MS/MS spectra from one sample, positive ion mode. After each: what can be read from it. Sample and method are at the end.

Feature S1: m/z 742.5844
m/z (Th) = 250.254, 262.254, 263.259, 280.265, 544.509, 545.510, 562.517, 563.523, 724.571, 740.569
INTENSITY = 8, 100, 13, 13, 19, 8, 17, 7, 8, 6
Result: Likely formula C42H79NO9 ([M+H]+, ion C42H80NO9+). Class: Sphingolipids. Observed at 10.0 min.
Annotated peaks: 724.571 C42H78NO8+ (loss of H2O) | 544.509 C36H66NO2+ | 280.265 C18H34NO+ | 262.254 C18H32N+ | 250.254 C17H32N+

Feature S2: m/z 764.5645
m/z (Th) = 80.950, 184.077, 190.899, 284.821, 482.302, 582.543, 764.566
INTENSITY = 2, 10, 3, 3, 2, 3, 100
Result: Lipid: PC O-36:6 (C44H78NO7P, [M+H]+). Only the total of carbons and double bonds is known. Observed at 10.0 min.
Annotated peaks: 764.566 C44H79NO7P+ precursor | 482.302 C26H45NO5P+

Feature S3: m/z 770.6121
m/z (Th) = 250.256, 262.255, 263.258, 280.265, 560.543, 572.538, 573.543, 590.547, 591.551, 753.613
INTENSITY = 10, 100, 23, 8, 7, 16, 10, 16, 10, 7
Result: [M+H]+ of HexCer 38:2;O3, C44H83NO9. Observed at 10.5 min.
Annotated peaks: 591.551 C42H71O+ | 560.543 C37H70NO2+ | 280.265 C18H34NO+ | 262.255 C18H32N+ | 250.256 C17H32N+

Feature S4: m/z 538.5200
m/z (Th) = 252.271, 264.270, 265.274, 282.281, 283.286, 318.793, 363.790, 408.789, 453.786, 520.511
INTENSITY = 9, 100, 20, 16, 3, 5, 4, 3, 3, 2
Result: Level 3: Cer 18:1;O2/16:0 | C34H67NO3 | [M+H]+. Observed at 10.9 min.
Annotated peaks: 282.281 C18H36NO+ | 264.270 C18H34N+ | 252.271 C17H34N+

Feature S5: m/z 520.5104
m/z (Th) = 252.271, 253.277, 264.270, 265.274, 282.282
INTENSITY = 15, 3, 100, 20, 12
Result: Head-group and chain ions give ceramide: Cer 18:1;O2/16:0, C34H67NO3, [M+H-H2O]+. Observed at 10.9 min.
Annotated peaks: 282.282 C18H36NO+ | 264.270 C18H34N+ | 252.271 C17H34N+

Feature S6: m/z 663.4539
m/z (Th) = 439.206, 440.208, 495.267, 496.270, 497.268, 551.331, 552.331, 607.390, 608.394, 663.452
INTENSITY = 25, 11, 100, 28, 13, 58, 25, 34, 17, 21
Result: [M+H]+, C42H63O4P, CC(C)(C)c1ccc(OP(=O)(Oc2ccc(C(C)(C)C)cc2C(C)(C)C)Oc2ccc(C(C)(C)C)cc2C(C)(C)C)c(C(C)(C)C)c1, Tris(2,4-di-tert-butylphenyl)phosphate [level 2] Stereochemistry is not determined. Belongs to Organic acids and derivatives > Organic phosphoric acids and derivatives. Observed at 11.5 min.
Annotated peaks: 663.452 C42H64O4P+ precursor | 607.390 C38H56O4P+ (loss of C4H8) | 551.331 C34H48O4P+ | 495.267 C30H40O4P+ | 439.206 C26H32O4P+

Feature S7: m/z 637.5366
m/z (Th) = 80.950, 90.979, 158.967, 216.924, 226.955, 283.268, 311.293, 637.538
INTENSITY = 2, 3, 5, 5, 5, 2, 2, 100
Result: Unassigned. Observed at 12.0 min.

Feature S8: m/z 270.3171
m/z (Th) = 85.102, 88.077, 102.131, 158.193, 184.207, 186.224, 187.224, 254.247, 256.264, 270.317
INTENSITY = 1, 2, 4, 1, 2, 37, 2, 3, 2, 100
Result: The ion is C18H40N+. Class: Organonitrogen compounds. Observed at 12.2 min.
Annotated peaks: 270.317 C18H40N+ precursor | 186.224 C12H28N+ (loss of C6H12) | 184.207 C12H26N+ (loss of C6H14)

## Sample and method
Organism: Homo sapiens
MS platform: maXis
Preparation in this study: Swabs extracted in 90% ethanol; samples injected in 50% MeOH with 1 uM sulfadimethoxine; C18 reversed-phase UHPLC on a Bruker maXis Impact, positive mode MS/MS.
Treatment: after probiotic supplement
Clinical group: pregnant
Material: vaginal swab
Method: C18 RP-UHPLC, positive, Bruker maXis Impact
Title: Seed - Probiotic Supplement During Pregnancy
Keywords: vaginal swabs, rectal swabs, urine, probiotic, pregnant
MassIVE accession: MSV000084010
